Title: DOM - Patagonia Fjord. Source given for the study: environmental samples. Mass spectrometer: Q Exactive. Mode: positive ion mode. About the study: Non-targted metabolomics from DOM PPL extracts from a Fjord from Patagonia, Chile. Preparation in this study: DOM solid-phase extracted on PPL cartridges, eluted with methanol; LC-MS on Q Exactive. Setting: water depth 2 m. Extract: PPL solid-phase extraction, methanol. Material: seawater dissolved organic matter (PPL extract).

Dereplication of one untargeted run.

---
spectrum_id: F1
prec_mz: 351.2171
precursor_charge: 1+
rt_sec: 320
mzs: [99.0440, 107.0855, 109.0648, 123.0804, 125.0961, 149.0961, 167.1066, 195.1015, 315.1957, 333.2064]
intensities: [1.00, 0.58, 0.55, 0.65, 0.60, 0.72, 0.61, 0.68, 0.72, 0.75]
Ion formula C20H31O5+; adduct and structure open. (p = 1.00).
Peaks: 99.0440 C5H7O2+; 107.0855 C8H11+; 109.0648 C7H9O+; 125.0961 C8H13O+; 167.1066 C10H15O2+; 195.1015 C11H15O3+; 315.1957 C20H27O3+ (loss of 2 H2O); 333.2064 C20H29O4+ (loss of H2O)

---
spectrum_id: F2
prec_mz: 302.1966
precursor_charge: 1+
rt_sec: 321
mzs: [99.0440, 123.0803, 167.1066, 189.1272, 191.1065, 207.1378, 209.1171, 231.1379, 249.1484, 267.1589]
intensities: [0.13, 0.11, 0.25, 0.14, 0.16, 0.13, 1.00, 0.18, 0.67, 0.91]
Ion formula C15H28NO5+; adduct and structure open. (p = 1.00).
Peaks: 99.0440 C5H7O2+; 167.1066 C10H15O2+; 189.1272 C13H17O+; 191.1065 C12H15O2+; 207.1378 C13H19O2+ (loss of C2H9NO3); 209.1171 C12H17O3+ (loss of C3H11NO2); 231.1379 C15H19O2+ (loss of H9NO3); 249.1484 C15H21O3+ (loss of 2 H2O + NH3); 267.1589 C15H23O4+ (loss of H2O + NH3)

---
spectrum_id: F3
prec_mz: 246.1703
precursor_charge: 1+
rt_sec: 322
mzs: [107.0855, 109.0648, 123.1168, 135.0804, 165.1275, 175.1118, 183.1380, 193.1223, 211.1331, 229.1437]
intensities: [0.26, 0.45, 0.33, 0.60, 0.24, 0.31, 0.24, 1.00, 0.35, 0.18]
Ion formula C12H24NO4+; adduct and structure open. (p = 1.00).
Peaks: 107.0855 C8H11+; 109.0648 C7H9O+; 123.1168 C9H15+; 165.1275 C11H17O+ (loss of CH7NO3); 175.1118 C12H15O+ (loss of H9NO3); 183.1380 C11H19O2+ (loss of CH5NO2); 193.1223 C12H17O2+ (loss of 2 H2O + NH3); 211.1331 C12H19O3+ (loss of H2O + NH3); 229.1437 C12H21O4+ (loss of NH3)

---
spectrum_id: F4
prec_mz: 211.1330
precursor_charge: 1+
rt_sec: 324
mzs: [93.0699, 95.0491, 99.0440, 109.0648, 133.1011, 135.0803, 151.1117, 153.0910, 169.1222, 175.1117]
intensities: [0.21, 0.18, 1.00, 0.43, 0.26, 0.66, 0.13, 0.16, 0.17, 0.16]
Ion formula C12H19O3+; adduct and structure open. (p = 1.00) May be an in-source fragment of F3.
Peaks: 93.0699 C7H9+; 95.0491 C6H7O+; 99.0440 C5H7O2+; 109.0648 C7H9O+; 151.1117 C10H15O+ (loss of C2H4O2); 153.0910 C9H13O2+ (loss of C3H6O); 169.1222 C10H17O2+ (loss of C2H2O); 175.1117 C12H15O+ (loss of 2 H2O)

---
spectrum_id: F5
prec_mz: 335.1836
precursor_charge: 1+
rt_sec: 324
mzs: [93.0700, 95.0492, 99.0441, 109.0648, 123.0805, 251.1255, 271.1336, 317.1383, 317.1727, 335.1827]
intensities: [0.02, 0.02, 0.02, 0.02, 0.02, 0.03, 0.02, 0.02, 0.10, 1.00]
Ion C17H28NaO5+, likely [M+Na]+ of C17H28O5; structure open. This ion alone may not settle the call. (p = 0.92).
Peaks: 93.0700 C7H9+; 95.0492 C6H7O+; 99.0441 C5H7O2+; 109.0648 C7H9O+; 251.1255 C12H20NaO4+ (loss of C5H8O); 317.1727 C17H26NaO4+ (loss of H2O); 335.1827 C17H28NaO5+ (precursor)

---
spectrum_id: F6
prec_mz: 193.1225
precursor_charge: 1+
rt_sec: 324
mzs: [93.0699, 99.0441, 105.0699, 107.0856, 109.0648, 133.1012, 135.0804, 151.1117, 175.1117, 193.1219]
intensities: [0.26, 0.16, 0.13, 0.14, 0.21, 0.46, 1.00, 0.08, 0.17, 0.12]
Ion formula C12H17O2+; adduct and structure open. (p = 1.00).
Peaks: 93.0699 C7H9+; 99.0441 C5H7O2+ (loss of C7H10); 105.0699 C8H9+ (loss of C4H8O2); 107.0856 C8H11+ (loss of C4H6O2); 109.0648 C7H9O+ (loss of C5H8O); 151.1117 C10H15O+ (loss of C2H2O); 175.1117 C12H15O+ (loss of H2O); 193.1219 C12H17O2+ (precursor)

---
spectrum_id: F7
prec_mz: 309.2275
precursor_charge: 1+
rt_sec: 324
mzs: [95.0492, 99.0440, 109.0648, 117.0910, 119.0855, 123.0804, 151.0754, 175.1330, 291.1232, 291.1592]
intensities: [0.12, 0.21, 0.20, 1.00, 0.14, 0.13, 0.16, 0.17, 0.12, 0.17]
Ion C15H33O6+, likely [M+H]+ of C15H32O6; structure open. (p = 0.97).
Peaks: 95.0492 C6H7O+; 99.0440 C5H7O2+; 109.0648 C7H9O+; 117.0910 C6H13O2+; 119.0855 C9H11+; 151.0754 C9H11O2+; 175.1330 C9H19O3+

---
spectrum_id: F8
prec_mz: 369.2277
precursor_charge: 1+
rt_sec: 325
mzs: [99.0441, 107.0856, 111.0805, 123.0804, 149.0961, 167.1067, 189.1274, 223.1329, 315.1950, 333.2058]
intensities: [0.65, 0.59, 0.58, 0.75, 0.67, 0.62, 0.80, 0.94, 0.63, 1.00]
Ion formula C20H33O6+; adduct and structure open. (p = 0.97).
Peaks: 99.0441 C5H7O2+; 107.0856 C8H11+; 111.0805 C7H11O+; 167.1067 C10H15O2+; 189.1274 C13H17O+; 223.1329 C13H19O3+; 315.1950 C20H27O3+ (loss of 3 H2O); 333.2058 C20H29O4+ (loss of 2 H2O)
